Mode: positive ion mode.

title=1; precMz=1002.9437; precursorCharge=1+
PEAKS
- m/z = 71.0864 int = 19 ion = C5H11+
- m/z = 81.0705 int = 35 ion = C6H9+
- m/z = 83.0863 int = 28 ion = C6H11+
- m/z = 85.1018 int = 16 ion = C6H13+
- m/z = 95.0862 int = 47 ion = C7H11+
- m/z = 97.1019 int = 27 ion = C7H13+
- m/z = 109.1017 int = 28 ion = C8H13+
- m/z = 111.1176 int = 15 ion = C8H15+
- m/z = 121.1020 int = 11 ion = C9H13+
- m/z = 123.1174 int = 13 ion = C9H15+
- m/z = 135.1172 int = 14 ion = C10H15+
- m/z = 215.0311 int = 24
- m/z = 215.0530 int = 32
- m/z = 215.0785 int = 13
- m/z = 265.2527 int = 10
- m/z = 603.5357 int = 38 ion = C39H71O4+
- m/z = 631.5699 int = 21 ion = C41H75O4+
- m/z = 645.5806 int = 10
- m/z = 647.5949 int = 17
- m/z = 659.5975 int = 17 ion = C43H79O4+
- m/z = 675.6328 int = 23 ion = C44H83O4+
- m/z = 689.6391 int = 12
- m/z = 701.6405 int = 16
- m/z = 703.6605 int = 100 ion = C46H87O4+
- m/z = 705.6705 int = 13
- m/z = 715.6547 int = 7
- m/z = 717.6730 int = 9
- m/z = 729.6725 int = 11
Lipid: TG 61:2 (C64H120O6, [M+NH4]+). It comes off at 17.3 min.

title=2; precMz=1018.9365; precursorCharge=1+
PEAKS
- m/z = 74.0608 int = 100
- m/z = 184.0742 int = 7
Unassigned. It comes off at 17.0 min.

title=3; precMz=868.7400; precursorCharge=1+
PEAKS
- m/z = 60.9403 int = 15
- m/z = 67.0550 int = 43 ion = C5H7+
- m/z = 69.0708 int = 24 ion = C5H9+
- m/z = 71.0861 int = 33 ion = C5H11+
- m/z = 79.0547 int = 25 ion = C6H7+
- m/z = 81.0706 int = 61 ion = C6H9+
- m/z = 83.0861 int = 28 ion = C6H11+
- m/z = 85.1016 int = 17 ion = C6H13+
- m/z = 91.0547 int = 18 ion = C7H7+
- m/z = 93.0706 int = 39 ion = C7H9+
- m/z = 95.0860 int = 71 ion = C7H11+
- m/z = 97.1017 int = 20 ion = C7H13+
- m/z = 107.0861 int = 32 ion = C8H11+
- m/z = 109.1016 int = 39 ion = C8H13+
- m/z = 119.0859 int = 18 ion = C9H11+
- m/z = 121.1015 int = 43 ion = C9H13+
- m/z = 123.1174 int = 23 ion = C9H15+
- m/z = 135.1170 int = 31 ion = C10H15+
- m/z = 149.1328 int = 22 ion = C11H17+
- m/z = 184.0738 int = 23 ion = C10H11NNaO+
- m/z = 261.2216 int = 26 ion = C18H29O+
- m/z = 264.2681 int = 17 ion = C16H35NNa+
- m/z = 569.4525 int = 15
- m/z = 571.4708 int = 16 ion = C35H64NaO4+
- m/z = 573.4877 int = 100 ion = C35H66NaO4+
- m/z = 575.4982 int = 16
- m/z = 595.4741 int = 39 ion = C37H64NaO4+
- m/z = 868.7458 int = 30 ion = C53H99NNaO6+ precursor
The ion is C53H99NNaO6+. Another ion of the same compound would help confirm this. It comes off at 17.3 min.

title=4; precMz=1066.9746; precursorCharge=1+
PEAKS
- m/z = 79.0550 int = 24 ion = C6H7+
- m/z = 81.0705 int = 62 ion = C6H9+
- m/z = 83.0861 int = 46 ion = C6H11+
- m/z = 85.1018 int = 16 ion = C6H13+
- m/z = 91.0546 int = 12 ion = C7H7+
- m/z = 93.0706 int = 32 ion = C7H9+
- m/z = 95.0861 int = 80 ion = C7H11+
- m/z = 97.1018 int = 40 ion = C7H13+
- m/z = 105.0703 int = 13 ion = C8H9+
- m/z = 107.0858 int = 25 ion = C8H11+
- m/z = 109.1018 int = 48 ion = C8H13+
- m/z = 111.1172 int = 19 ion = C8H15+
- m/z = 119.0858 int = 13 ion = C9H11+
- m/z = 121.1018 int = 32 ion = C9H13+
- m/z = 123.1172 int = 24 ion = C9H15+
- m/z = 135.1171 int = 32 ion = C10H15+
- m/z = 137.1329 int = 14 ion = C10H17+
- m/z = 149.1327 int = 19 ion = C11H17+
- m/z = 161.1333 int = 13 ion = C12H17+
- m/z = 163.1487 int = 14 ion = C12H19+
- m/z = 261.2219 int = 30 ion = C18H29O+
- m/z = 265.2529 int = 13 ion = C18H33O+
- m/z = 433.4392 int = 17
- m/z = 599.5045 int = 88 ion = C39H67O4+
- m/z = 703.8257 int = 12
- m/z = 767.6948 int = 77 ion = C51H91O4+
- m/z = 769.7036 int = 25
- m/z = 771.7237 int = 100 ion = C51H95O4+
C69H128NO6+; most likely C69H124O6 as [M+NH4]+. No structure assigned. It comes off at 17.1 min.

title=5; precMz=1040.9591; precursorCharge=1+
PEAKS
- m/z = 79.0549 int = 15 ion = C6H7+
- m/z = 81.0705 int = 58 ion = C6H9+
- m/z = 83.0861 int = 37 ion = C6H11+
- m/z = 85.1019 int = 20 ion = C6H13+
- m/z = 93.0705 int = 30 ion = C7H9+
- m/z = 95.0861 int = 72 ion = C7H11+
- m/z = 97.1016 int = 34 ion = C7H13+
- m/z = 107.0862 int = 19 ion = C8H11+
- m/z = 109.1015 int = 39 ion = C8H13+
- m/z = 111.1175 int = 14 ion = C8H15+
- m/z = 119.0859 int = 10 ion = C9H11+
- m/z = 121.1017 int = 36 ion = C9H13+
- m/z = 123.1172 int = 21 ion = C9H15+
- m/z = 133.1012 int = 9 ion = C10H13+
- m/z = 135.1170 int = 32 ion = C10H15+
- m/z = 137.1330 int = 9 ion = C10H17+
- m/z = 149.1329 int = 16 ion = C11H17+
- m/z = 163.1487 int = 11 ion = C12H19+
- m/z = 261.2220 int = 38 ion = C18H29O+
- m/z = 265.2529 int = 10 ion = C18H33O+
- m/z = 573.4871 int = 20
- m/z = 599.5035 int = 65
- m/z = 601.5212 int = 23 ion = C39H69O4+
- m/z = 657.5821 int = 9 ion = C43H77O4+
- m/z = 741.6763 int = 70 ion = C49H89O4+
- m/z = 743.6952 int = 38 ion = C49H91O4+
- m/z = 745.7079 int = 100 ion = C49H93O4+
- m/z = 767.6868 int = 12
C67H126NO6+; most likely C67H122O6 as [M+NH4]+. No structure assigned. It comes off at 17.1 min.

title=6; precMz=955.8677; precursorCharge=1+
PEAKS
- m/z = 67.0552 int = 2 ion = C5H7+
- m/z = 69.0707 int = 2 ion = C5H9+
- m/z = 71.0863 int = 8 ion = C5H11+
- m/z = 74.0608 int = 5
- m/z = 81.0707 int = 4 ion = C6H9+
- m/z = 83.0862 int = 3 ion = C6H11+
- m/z = 85.1017 int = 5 ion = C6H13+
- m/z = 93.0706 int = 1 ion = C7H9+
- m/z = 95.0861 int = 6 ion = C7H11+
- m/z = 97.1019 int = 3 ion = C7H13+
- m/z = 109.1021 int = 4 ion = C8H13+
- m/z = 111.1177 int = 1 ion = C8H15+
- m/z = 123.1173 int = 2 ion = C9H15+
- m/z = 239.2383 int = 1 ion = C16H31O+
- m/z = 333.2801 int = 2 ion = C22H37O2+
- m/z = 573.4866 int = 2 ion = C35H66NaO4+
- m/z = 579.5406 int = 3
- m/z = 587.5076 int = 2
- m/z = 601.5187 int = 5 ion = C37H70NaO4+
- m/z = 615.5401 int = 1
- m/z = 629.5509 int = 1 ion = C39H74NaO4+
- m/z = 649.6139 int = 4
- m/z = 671.5967 int = 6 ion = C42H80NaO4+
- m/z = 677.6483 int = 4 ion = C44H85O4+
- m/z = 685.6138 int = 2 ion = C43H82NaO4+
- m/z = 699.6278 int = 4 ion = C44H84NaO4+
- m/z = 702.1567 int = 1
- m/z = 955.8693 int = 100 ion = C60H116NaO6+ precursor
Tentative composition C60H116NaO6+. It comes off at 17.4 min.

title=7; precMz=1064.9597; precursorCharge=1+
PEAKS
- m/z = 79.0549 int = 8 ion = C6H7+
- m/z = 81.0705 int = 34 ion = C6H9+
- m/z = 83.0862 int = 16 ion = C6H11+
- m/z = 85.1018 int = 29 ion = C6H13+
- m/z = 91.0548 int = 15 ion = C7H7+
- m/z = 93.0704 int = 10 ion = C7H9+
- m/z = 95.0862 int = 42 ion = C7H11+
- m/z = 97.1017 int = 14 ion = C7H13+
- m/z = 105.0703 int = 10 ion = C8H9+
- m/z = 107.0860 int = 7 ion = C8H11+
- m/z = 109.1019 int = 22 ion = C8H13+
- m/z = 111.1172 int = 9 ion = C8H15+
- m/z = 117.0705 int = 8 ion = C9H9+
- m/z = 119.0860 int = 12 ion = C9H11+
- m/z = 121.1014 int = 7 ion = C9H13+
- m/z = 123.1170 int = 13 ion = C9H15+
- m/z = 129.0703 int = 8 ion = C10H9+
- m/z = 131.0858 int = 15 ion = C10H11+
- m/z = 133.1014 int = 10 ion = C10H13+
- m/z = 145.1012 int = 10 ion = C11H13+
- m/z = 147.1169 int = 8 ion = C11H15+
- m/z = 159.1164 int = 8
- m/z = 169.1014 int = 7 ion = C13H13+
- m/z = 171.1171 int = 9 ion = C13H15+
- m/z = 173.1341 int = 7 ion = C13H17+
- m/z = 311.2369 int = 10
- m/z = 707.5956 int = 23
- m/z = 719.6921 int = 100 ion = C47H91O4+
C69H126NO6+; most likely C69H122O6 as [M+NH4]+. No structure assigned. It comes off at 17.2 min.

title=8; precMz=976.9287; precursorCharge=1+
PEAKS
- m/z = 69.0705 int = 26 ion = C5H9+
- m/z = 71.0863 int = 47 ion = C5H11+
- m/z = 81.0707 int = 49 ion = C6H9+
- m/z = 83.0862 int = 39 ion = C6H11+
- m/z = 85.1019 int = 43 ion = C6H13+
- m/z = 95.0861 int = 67 ion = C7H11+
- m/z = 97.1016 int = 45 ion = C7H13+
- m/z = 107.0863 int = 9 ion = C8H11+
- m/z = 109.1018 int = 41 ion = C8H13+
- m/z = 111.1171 int = 17 ion = C8H15+
- m/z = 121.1015 int = 18 ion = C9H13+
- m/z = 123.1172 int = 24 ion = C9H15+
- m/z = 135.1170 int = 16 ion = C10H15+
- m/z = 137.1326 int = 9 ion = C10H17+
- m/z = 265.2539 int = 15 ion = C18H33O+
- m/z = 577.5195 int = 30 ion = C37H69O4+
- m/z = 591.5342 int = 36
- m/z = 593.5526 int = 9 ion = C38H73O4+
- m/z = 605.5516 int = 78 ion = C39H73O4+
- m/z = 619.5629 int = 14
- m/z = 621.5804 int = 17
- m/z = 633.5836 int = 15 ion = C41H77O4+
- m/z = 649.6150 int = 37 ion = C42H81O4+
- m/z = 675.6315 int = 79 ion = C44H83O4+
- m/z = 677.6449 int = 100 ion = C44H85O4+
- m/z = 689.6417 int = 31
- m/z = 702.2305 int = 10
- m/z = 703.6616 int = 57 ion = C46H87O4+
[M+NH4]+ of TG 59:1, C62H118O6 (rule-based lipid annotation). It comes off at 17.3 min.

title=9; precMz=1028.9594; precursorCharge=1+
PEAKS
- m/z = 81.0703 int = 44 ion = C6H9+
- m/z = 83.0862 int = 33 ion = C6H11+
- m/z = 85.1018 int = 13 ion = C6H13+
- m/z = 93.0703 int = 12 ion = C7H9+
- m/z = 95.0861 int = 54 ion = C7H11+
- m/z = 97.1016 int = 30 ion = C7H13+
- m/z = 107.0861 int = 8 ion = C8H11+
- m/z = 109.1015 int = 32 ion = C8H13+
- m/z = 111.1179 int = 16 ion = C8H15+
- m/z = 121.1012 int = 17 ion = C9H13+
- m/z = 123.1173 int = 13 ion = C9H15+
- m/z = 135.1171 int = 16 ion = C10H15+
- m/z = 265.2549 int = 15 ion = C18H33O+
- m/z = 589.5187 int = 11
- m/z = 603.5362 int = 30 ion = C39H71O4+
- m/z = 605.5540 int = 21 ion = C39H73O4+
- m/z = 617.5454 int = 9
- m/z = 631.5662 int = 9 ion = C41H75O4+
- m/z = 645.5787 int = 12
- m/z = 659.5920 int = 8
- m/z = 673.6110 int = 13
- m/z = 701.6398 int = 14
- m/z = 715.6620 int = 8 ion = C47H87O4+
- m/z = 727.6608 int = 19 ion = C48H87O4+
- m/z = 729.6766 int = 100 ion = C48H89O4+
- m/z = 731.6927 int = 18 ion = C48H91O4+
- m/z = 741.6702 int = 8
- m/z = 755.6907 int = 10
C66H126NO6+; most likely C66H122O6 as [M+NH4]+. No structure assigned. It comes off at 17.2 min.

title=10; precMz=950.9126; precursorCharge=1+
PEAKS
- m/z = 67.0549 int = 22 ion = C5H7+
- m/z = 69.0705 int = 17 ion = C5H9+
- m/z = 71.0863 int = 67 ion = C5H11+
- m/z = 74.0604 int = 8
- m/z = 81.0706 int = 50 ion = C6H9+
- m/z = 83.0862 int = 40 ion = C6H11+
- m/z = 85.1018 int = 42 ion = C6H13+
- m/z = 95.0860 int = 69 ion = C7H11+
- m/z = 97.1018 int = 36 ion = C7H13+
- m/z = 99.1172 int = 7 ion = C7H15+
- m/z = 109.1017 int = 45 ion = C8H13+
- m/z = 111.1173 int = 18 ion = C8H15+
- m/z = 123.1172 int = 25 ion = C9H15+
- m/z = 137.1327 int = 12 ion = C10H17+
- m/z = 215.0790 int = 79
- m/z = 215.1019 int = 9
- m/z = 215.1111 int = 9
- m/z = 239.2361 int = 8
- m/z = 301.6819 int = 9
- m/z = 565.5201 int = 73 ion = C36H69O4+
- m/z = 579.5318 int = 15
- m/z = 593.5545 int = 56 ion = C38H73O4+
- m/z = 621.5891 int = 8
- m/z = 649.6128 int = 66
- m/z = 663.5173 int = 10
- m/z = 663.6302 int = 100 ion = C43H83O4+
- m/z = 677.6447 int = 83 ion = C44H85O4+
- m/z = 691.6560 int = 19
The ion is C60H120NO6+. It comes off at 17.3 min.

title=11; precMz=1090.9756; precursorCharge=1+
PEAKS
- m/z = 79.0548 int = 16 ion = C6H7+
- m/z = 81.0705 int = 36 ion = C6H9+
- m/z = 83.0862 int = 22 ion = C6H11+
- m/z = 85.1020 int = 19 ion = C6H13+
- m/z = 91.0548 int = 22 ion = C7H7+
- m/z = 93.0702 int = 18 ion = C7H9+
- m/z = 95.0861 int = 43 ion = C7H11+
- m/z = 97.1015 int = 24 ion = C7H13+
- m/z = 105.0702 int = 14 ion = C8H9+
- m/z = 107.0863 int = 10 ion = C8H11+
- m/z = 109.1015 int = 26 ion = C8H13+
- m/z = 111.1173 int = 11 ion = C8H15+
- m/z = 117.0702 int = 15 ion = C9H9+
- m/z = 119.0858 int = 14 ion = C9H11+
- m/z = 121.1014 int = 14 ion = C9H13+
- m/z = 123.1172 int = 16 ion = C9H15+
- m/z = 131.0859 int = 17 ion = C10H11+
- m/z = 133.1016 int = 11 ion = C10H13+
- m/z = 135.1168 int = 12 ion = C10H15+
- m/z = 145.1014 int = 11 ion = C11H13+
- m/z = 159.1173 int = 9 ion = C12H15+
- m/z = 171.1168 int = 10 ion = C13H15+
- m/z = 293.2255 int = 12
- m/z = 703.3754 int = 9
- m/z = 707.5938 int = 14
- m/z = 733.6112 int = 12
- m/z = 735.6257 int = 10
- m/z = 745.7091 int = 100 ion = C49H93O4+
Tentative composition C71H128NO6+. It comes off at 17.2 min.

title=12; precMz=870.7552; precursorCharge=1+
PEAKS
- m/z = 67.0550 int = 53 ion = C5H7+
- m/z = 69.0706 int = 42 ion = C5H9+
- m/z = 71.0863 int = 33 ion = C5H11+
- m/z = 79.0547 int = 25 ion = C6H7+
- m/z = 81.0706 int = 80 ion = C6H9+
- m/z = 83.0864 int = 51 ion = C6H11+
- m/z = 85.1018 int = 25 ion = C6H13+
- m/z = 93.0704 int = 37 ion = C7H9+
- m/z = 95.0861 int = 98 ion = C7H11+
- m/z = 97.1016 int = 23 ion = C7H13+
- m/z = 105.0705 int = 19 ion = C8H9+
- m/z = 107.0858 int = 32 ion = C8H11+
- m/z = 109.1017 int = 48 ion = C8H13+
- m/z = 121.1015 int = 49 ion = C9H13+
- m/z = 123.1171 int = 31 ion = C9H15+
- m/z = 133.1015 int = 17 ion = C10H13+
- m/z = 135.1171 int = 38 ion = C10H15+
- m/z = 137.1329 int = 21 ion = C10H17+
- m/z = 147.1169 int = 22 ion = C11H15+
- m/z = 149.1325 int = 18 ion = C11H17+
- m/z = 184.0740 int = 36
- m/z = 261.2209 int = 36
- m/z = 571.4743 int = 53 ion = C37H63O4+
- m/z = 573.4879 int = 69 ion = C37H65O4+
- m/z = 575.5031 int = 100
- m/z = 597.4886 int = 54 ion = C39H65O4+
- m/z = 599.5063 int = 38 ion = C39H67O4+
- m/z = 870.7599 int = 24 ion = C55H100NO6+ precursor
Lipid: TG 52:5 (C55H96O6, [M+NH4]+). It comes off at 17.4 min.

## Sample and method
Source: Danio rerio
Acquired on: Thermo Q Exactive HF-X Orbitrap
Preparation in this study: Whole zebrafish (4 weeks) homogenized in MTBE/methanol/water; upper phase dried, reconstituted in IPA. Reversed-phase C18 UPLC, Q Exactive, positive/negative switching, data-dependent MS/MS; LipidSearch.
Time: 4 weeks
Method: reversed phase C18, positive/negative switching, lipidomics
Genotype: wild type
Material: muscle
Run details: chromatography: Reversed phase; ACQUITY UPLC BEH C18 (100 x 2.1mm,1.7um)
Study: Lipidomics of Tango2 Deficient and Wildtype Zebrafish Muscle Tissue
